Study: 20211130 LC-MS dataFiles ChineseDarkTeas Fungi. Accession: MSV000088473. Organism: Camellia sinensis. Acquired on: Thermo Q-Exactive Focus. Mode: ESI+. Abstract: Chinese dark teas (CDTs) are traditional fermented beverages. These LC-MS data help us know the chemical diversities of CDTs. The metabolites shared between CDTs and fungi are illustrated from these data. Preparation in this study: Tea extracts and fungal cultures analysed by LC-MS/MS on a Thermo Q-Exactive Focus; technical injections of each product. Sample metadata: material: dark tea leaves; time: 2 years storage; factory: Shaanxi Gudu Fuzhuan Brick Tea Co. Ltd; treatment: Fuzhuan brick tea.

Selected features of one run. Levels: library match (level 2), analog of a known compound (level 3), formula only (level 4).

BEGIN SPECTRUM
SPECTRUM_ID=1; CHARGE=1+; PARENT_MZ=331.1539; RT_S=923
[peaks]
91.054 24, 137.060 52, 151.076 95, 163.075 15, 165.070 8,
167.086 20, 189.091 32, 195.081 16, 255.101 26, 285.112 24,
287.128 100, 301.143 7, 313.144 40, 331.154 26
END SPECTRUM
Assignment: Ion formula C19H23O5+; adduct and structure open.
Annotated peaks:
m/z 91.054 C7H7+
m/z 137.060 C8H9O2+
m/z 151.076 C9H11O2+
m/z 163.075 C10H11O2+
m/z 165.070 C13H9+
m/z 167.086 C13H11+
m/z 189.091 C12H13O2+
m/z 195.081 C14H11O+
m/z 285.112 C17H17O4+ (C2H6O lost)
m/z 287.128 C17H19O4+ (C2H4O lost)
m/z 301.143 C18H21O4+ (CH2O lost)
m/z 313.144 C19H21O4+ (H2O lost)
m/z 331.154 C19H23O5+ precursor

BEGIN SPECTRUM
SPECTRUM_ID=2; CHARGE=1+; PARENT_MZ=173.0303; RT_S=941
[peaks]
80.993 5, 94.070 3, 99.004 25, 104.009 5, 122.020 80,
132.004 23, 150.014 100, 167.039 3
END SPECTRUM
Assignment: No confident match or formula.

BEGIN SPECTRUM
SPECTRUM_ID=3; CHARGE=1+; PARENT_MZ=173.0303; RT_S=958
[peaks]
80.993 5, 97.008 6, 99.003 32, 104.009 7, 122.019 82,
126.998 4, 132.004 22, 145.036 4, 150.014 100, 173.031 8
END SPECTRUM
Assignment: Unassigned.

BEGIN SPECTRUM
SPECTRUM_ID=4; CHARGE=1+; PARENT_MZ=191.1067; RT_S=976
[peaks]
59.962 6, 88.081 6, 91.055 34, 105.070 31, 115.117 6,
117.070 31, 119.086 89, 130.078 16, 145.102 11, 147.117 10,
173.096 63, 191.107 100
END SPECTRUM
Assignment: Ion formula C12H15O2+; adduct and structure open.
Annotated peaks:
m/z 91.055 C7H7+
m/z 105.070 C8H9+ (C4H6O2 lost)
m/z 117.070 C9H9+ (C3H6O2 lost)
m/z 119.086 C9H11+ (C3H4O2 lost)
m/z 130.078 C10H10+•
m/z 145.102 C11H13+ (CH2O2 lost)
m/z 147.117 C11H15+ (CO2 lost)
m/z 173.096 C12H13O+ (H2O lost)
m/z 191.107 C12H15O2+ precursor

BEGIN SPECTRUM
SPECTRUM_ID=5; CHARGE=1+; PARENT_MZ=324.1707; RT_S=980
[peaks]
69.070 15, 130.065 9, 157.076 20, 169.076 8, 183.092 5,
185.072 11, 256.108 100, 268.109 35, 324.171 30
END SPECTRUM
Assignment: [M+H]+, C19H21N3O2, C=CC(C)(C)c1[nH]c2ccccc2c1C=C1NC(=O)C(C)NC1=O, neoechinulin A [level 2] Alternative with the same formula: C=CC(C)(C)c1[nH]c2ccccc2c1Cc1[nH]c(=O)c(C)nc1O. (Organic acids and derivatives > Carboxylic acids and derivatives).
Annotated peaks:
m/z 69.070 C5H9+
m/z 130.065 C9H8N+
m/z 157.076 C10H9N2+
m/z 169.076 C11H9N2+
m/z 183.092 C12H11N2+
m/z 185.072 C11H9N2O+
m/z 256.108 C14H14N3O2+ (C5H8 lost)
m/z 268.109 C15H14N3O2+ (C4H8 lost)
m/z 324.171 C19H22N3O2+ precursor

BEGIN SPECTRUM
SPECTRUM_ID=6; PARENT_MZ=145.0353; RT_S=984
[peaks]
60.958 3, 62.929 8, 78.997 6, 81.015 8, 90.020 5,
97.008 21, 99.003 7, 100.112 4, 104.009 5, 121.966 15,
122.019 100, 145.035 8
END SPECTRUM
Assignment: Unassigned.

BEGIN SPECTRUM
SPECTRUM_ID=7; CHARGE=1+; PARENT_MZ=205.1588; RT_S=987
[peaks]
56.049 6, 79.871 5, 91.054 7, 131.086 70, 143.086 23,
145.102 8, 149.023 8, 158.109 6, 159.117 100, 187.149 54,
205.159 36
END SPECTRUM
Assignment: Ion formula C14H21O+; adduct and structure open.
Annotated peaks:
m/z 91.054 C7H7+
m/z 131.086 C10H11+ (C4H10O lost)
m/z 143.086 C11H11+ (C3H10O lost)
m/z 145.102 C11H13+ (C3H8O lost)
m/z 159.117 C12H15+ (C2H6O lost)
m/z 187.149 C14H19+ (H2O lost)
m/z 205.159 C14H21O+ precursor

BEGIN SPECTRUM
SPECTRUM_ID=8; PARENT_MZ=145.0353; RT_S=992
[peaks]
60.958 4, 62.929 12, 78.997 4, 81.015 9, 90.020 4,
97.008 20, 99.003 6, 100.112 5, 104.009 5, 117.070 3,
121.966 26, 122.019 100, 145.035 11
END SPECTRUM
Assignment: Not annotated.

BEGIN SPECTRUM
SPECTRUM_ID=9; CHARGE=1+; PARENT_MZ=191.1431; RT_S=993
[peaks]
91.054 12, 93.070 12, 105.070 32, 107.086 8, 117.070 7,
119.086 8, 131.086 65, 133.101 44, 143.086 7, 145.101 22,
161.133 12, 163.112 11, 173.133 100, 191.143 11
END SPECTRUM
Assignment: Ion formula C13H19O+; adduct and structure open.
Annotated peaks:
m/z 91.054 C7H7+
m/z 93.070 C7H9+ (C6H10O lost)
m/z 105.070 C8H9+ (C5H10O lost)
m/z 107.086 C8H11+ (C5H8O lost)
m/z 117.070 C9H9+ (C4H10O lost)
m/z 119.086 C9H11+ (C4H8O lost)
m/z 131.086 C10H11+ (C3H8O lost)
m/z 133.101 C10H13+ (C3H6O lost)
m/z 143.086 C11H11+ (C2H8O lost)
m/z 145.101 C11H13+ (C2H6O lost)
m/z 161.133 C12H17+ (CH2O lost)
m/z 163.112 C11H15O+ (C2H4 lost)
m/z 173.133 C13H17+ (H2O lost)
m/z 191.143 C13H19O+ precursor

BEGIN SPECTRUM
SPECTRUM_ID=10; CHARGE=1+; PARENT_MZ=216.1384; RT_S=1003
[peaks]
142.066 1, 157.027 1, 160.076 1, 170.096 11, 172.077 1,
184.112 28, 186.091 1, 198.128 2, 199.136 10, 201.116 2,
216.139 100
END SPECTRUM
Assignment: C14H18NO+; most likely C14H17NO as [M+H]+. No structure assigned. Class: Quinolines and derivatives.
Annotated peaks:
m/z 170.096 C12H12N+ (C2H6O lost)
m/z 184.112 C13H14N+ (CH4O lost)
m/z 198.128 C14H16N+ (H2O lost)
m/z 199.136 C14H17N+•
m/z 216.139 C14H18NO+ precursor

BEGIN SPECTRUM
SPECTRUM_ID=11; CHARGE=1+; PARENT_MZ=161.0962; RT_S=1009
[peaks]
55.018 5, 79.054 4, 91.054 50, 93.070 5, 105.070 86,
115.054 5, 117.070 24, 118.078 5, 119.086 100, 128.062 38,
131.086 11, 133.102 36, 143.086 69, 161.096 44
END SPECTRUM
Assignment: Ion formula C11H13O+; adduct and structure open.
Annotated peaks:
m/z 55.018 C3H3O+
m/z 91.054 C7H7+ (C4H6O lost)
m/z 93.070 C7H9+ (C4H4O lost)
m/z 105.070 C8H9+ (C3H4O lost)
m/z 115.054 C9H7+ (C2H6O lost)
m/z 117.070 C9H9+ (C2H4O lost)
m/z 119.086 C9H11+ (C2H2O lost)
m/z 128.062 C10H8+•
m/z 131.086 C10H11+ (CH2O lost)
m/z 133.102 C10H13+ (CO lost)
m/z 143.086 C11H11+ (H2O lost)
m/z 161.096 C11H13O+ precursor

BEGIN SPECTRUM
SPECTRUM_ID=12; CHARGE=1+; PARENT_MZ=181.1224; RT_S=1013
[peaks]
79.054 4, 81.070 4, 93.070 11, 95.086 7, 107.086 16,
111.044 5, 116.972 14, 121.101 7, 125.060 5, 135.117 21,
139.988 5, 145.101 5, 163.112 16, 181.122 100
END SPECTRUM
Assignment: C11H16O2, seen as [M+H]+. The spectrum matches Dihydroactinidiolide, CC1(C)CCCC2(C)OC(=O)C=C12 (MSI level 2).
Annotated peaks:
m/z 79.054 C6H7+
m/z 81.070 C6H9+
m/z 93.070 C7H9+ (C4H8O2 lost)
m/z 95.086 C7H11+ (C4H6O2 lost)
m/z 107.086 C8H11+ (C3H6O2 lost)
m/z 111.044 C6H7O2+ (C5H10 lost)
m/z 121.101 C9H13+ (C2H4O2 lost)
m/z 125.060 C7H9O2+ (C4H8 lost)
m/z 135.117 C10H15+ (CH2O2 lost)
m/z 145.101 C11H13+ (2 H2O lost)
m/z 163.112 C11H15O+ (H2O lost)
m/z 181.122 C11H17O2+ precursor

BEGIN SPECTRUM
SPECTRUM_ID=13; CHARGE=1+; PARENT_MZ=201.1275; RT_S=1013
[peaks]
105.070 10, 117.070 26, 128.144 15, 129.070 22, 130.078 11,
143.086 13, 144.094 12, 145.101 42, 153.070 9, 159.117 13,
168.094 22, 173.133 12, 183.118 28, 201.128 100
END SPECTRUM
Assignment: Ion formula C14H17O+; adduct and structure open.
Annotated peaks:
m/z 105.070 C8H9+ (C6H8O lost)
m/z 117.070 C9H9+ (C5H8O lost)
m/z 129.070 C10H9+ (C4H8O lost)
m/z 130.078 C10H10+•
m/z 143.086 C11H11+ (C3H6O lost)
m/z 144.094 C11H12+•
m/z 145.101 C11H13+ (C3H4O lost)
m/z 153.070 C12H9+ (C2H8O lost)
m/z 159.117 C12H15+ (C2H2O lost)
m/z 168.094 C13H12+•
m/z 173.133 C13H17+ (CO lost)
m/z 183.118 C14H15+ (H2O lost)
m/z 201.128 C14H17O+ precursor

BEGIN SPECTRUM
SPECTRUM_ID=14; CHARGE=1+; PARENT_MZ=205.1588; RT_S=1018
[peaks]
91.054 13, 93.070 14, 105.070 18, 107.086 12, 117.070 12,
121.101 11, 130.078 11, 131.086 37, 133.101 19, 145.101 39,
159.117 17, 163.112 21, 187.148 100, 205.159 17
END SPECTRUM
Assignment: Ion formula C14H21O+; adduct and structure open.
Annotated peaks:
m/z 91.054 C7H7+
m/z 93.070 C7H9+
m/z 105.070 C8H9+
m/z 107.086 C8H11+ (C6H10O lost)
m/z 117.070 C9H9+ (C5H12O lost)
m/z 121.101 C9H13+ (C5H8O lost)
m/z 130.078 C10H10+•
m/z 131.086 C10H11+ (C4H10O lost)
m/z 133.101 C10H13+ (C4H8O lost)
m/z 145.101 C11H13+ (C3H8O lost)
m/z 159.117 C12H15+ (C2H6O lost)
m/z 163.112 C11H15O+ (C3H6 lost)
m/z 187.148 C14H19+ (H2O lost)
m/z 205.159 C14H21O+ precursor
Chance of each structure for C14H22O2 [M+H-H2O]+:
1-[3-(2-hydroxy-2-methylpropyl)phenyl]-2-methylpropan-2-ol, CC(C)(O)Cc1cccc(CC(C)(C)O)c1: 0.06
1-[4-(2-hydroxy-2-methylpropyl)phenyl]-2-methylpropan-2-ol, CC(C)(O)Cc1ccc(CC(C)(C)O)cc1: 0.04
1-[4-(1-hydroxy-2-methylpropyl)phenyl]-2-methylpropan-1-ol, CC(C)C(O)c1ccc(C(O)C(C)C)cc1: 0.03
other: 0.87

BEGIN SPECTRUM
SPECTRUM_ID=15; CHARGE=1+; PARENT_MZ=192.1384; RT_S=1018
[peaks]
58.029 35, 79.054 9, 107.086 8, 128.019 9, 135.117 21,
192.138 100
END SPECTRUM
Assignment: C12H18NO+; most likely C12H17NO as [M+H]+. No structure assigned.
Annotated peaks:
m/z 58.029 C2H4NO+
m/z 79.054 C6H7+
m/z 107.086 C8H11+ (C4H7NO lost)
m/z 135.117 C10H15+ (C2H3NO lost)
m/z 192.138 C12H18NO+ precursor
Chance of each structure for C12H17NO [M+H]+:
4-butyl-N-methylbenzamide, CCCCc1ccc(C(=O)NC)cc1: 0.15
4-tert-butyl-N-methylbenzamide, CNC(=O)c1ccc(C(C)(C)C)cc1: 0.05
3,4-diethyl-N-methylbenzamide, CCc1ccc(C(=O)NC)cc1CC: 0.03
other: 0.77

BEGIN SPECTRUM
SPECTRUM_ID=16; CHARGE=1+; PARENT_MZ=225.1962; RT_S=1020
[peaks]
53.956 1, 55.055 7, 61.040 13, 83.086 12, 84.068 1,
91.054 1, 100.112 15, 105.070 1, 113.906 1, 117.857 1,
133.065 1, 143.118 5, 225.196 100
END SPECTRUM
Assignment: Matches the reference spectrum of Dicyclohexylurea. Formula C13H24N2O, ion [M+H]+, structure O=C(NC1CCCCC1)NC1CCCCC1. Class: Organic acids and derivatives / Organic carbonic acids and derivatives.
Annotated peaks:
m/z 55.055 C4H7+
m/z 83.086 C6H11+ (piece *C1CCCCC1)
m/z 100.112 C6H14N+ (piece *NC1CCCCC1)
m/z 143.118 C7H15N2O+ (piece *NC(=O)NC1CCCCC1)
m/z 225.196 C13H25N2O+ precursor

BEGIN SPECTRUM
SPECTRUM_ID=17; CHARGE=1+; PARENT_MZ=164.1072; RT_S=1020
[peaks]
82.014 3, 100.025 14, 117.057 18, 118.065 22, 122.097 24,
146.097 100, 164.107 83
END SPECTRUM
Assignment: C10H14NO+; most likely C10H13NO as [M+H]+. No structure assigned.
Annotated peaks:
m/z 117.057 C8H7N+•
m/z 118.065 C8H8N+ (C2H6O lost)
m/z 122.097 C8H12N+ (C2H2O lost)
m/z 146.097 C10H12N+ (H2O lost)
m/z 164.107 C10H14NO+ precursor

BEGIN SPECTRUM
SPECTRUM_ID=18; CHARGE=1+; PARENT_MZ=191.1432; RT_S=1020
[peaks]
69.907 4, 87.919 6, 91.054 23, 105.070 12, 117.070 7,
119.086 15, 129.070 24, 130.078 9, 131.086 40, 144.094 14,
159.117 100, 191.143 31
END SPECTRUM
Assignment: Ion formula C13H19O+; adduct and structure open. Class: Benzene and substituted derivatives.
Annotated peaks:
m/z 91.054 C7H7+
m/z 105.070 C8H9+ (C5H10O lost)
m/z 117.070 C9H9+ (C4H10O lost)
m/z 119.086 C9H11+ (C4H8O lost)
m/z 129.070 C10H9+ (C3H10O lost)
m/z 131.086 C10H11+ (C3H8O lost)
m/z 144.094 C11H12+•
m/z 159.117 C12H15+ (CH4O lost)
m/z 191.143 C13H19O+ precursor

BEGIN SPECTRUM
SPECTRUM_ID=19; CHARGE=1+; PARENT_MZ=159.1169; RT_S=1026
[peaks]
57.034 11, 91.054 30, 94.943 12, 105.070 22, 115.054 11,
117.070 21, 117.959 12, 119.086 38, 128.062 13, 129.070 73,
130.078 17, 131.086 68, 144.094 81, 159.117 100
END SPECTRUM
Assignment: Ion formula C12H15+; adduct and structure open.
Annotated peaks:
m/z 91.054 C7H7+ (C5H8 lost)
m/z 105.070 C8H9+ (C4H6 lost)
m/z 115.054 C9H7+ (C3H8 lost)
m/z 117.070 C9H9+ (C3H6 lost)
m/z 119.086 C9H11+ (C3H4 lost)
m/z 129.070 C10H9+ (C2H6 lost)
m/z 130.078 C10H10+•
m/z 131.086 C10H11+ (C2H4 lost)
m/z 144.094 C11H12+•
m/z 159.117 C12H15+ precursor

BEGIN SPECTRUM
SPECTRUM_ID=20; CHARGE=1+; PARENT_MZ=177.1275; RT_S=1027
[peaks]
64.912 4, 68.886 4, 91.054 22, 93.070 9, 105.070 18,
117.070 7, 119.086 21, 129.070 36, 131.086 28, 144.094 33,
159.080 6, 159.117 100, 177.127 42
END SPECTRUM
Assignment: Ion formula C12H17O+; adduct and structure open.
Annotated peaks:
m/z 91.054 C7H7+ (C5H10O lost)
m/z 93.070 C7H9+ (C5H8O lost)
m/z 105.070 C8H9+ (C4H8O lost)
m/z 117.070 C9H9+ (C3H8O lost)
m/z 119.086 C9H11+ (C3H6O lost)
m/z 129.070 C10H9+ (C2H8O lost)
m/z 131.086 C10H11+ (C2H6O lost)
m/z 144.094 C11H12+•
m/z 159.117 C12H15+ (H2O lost)
m/z 177.127 C12H17O+ precursor
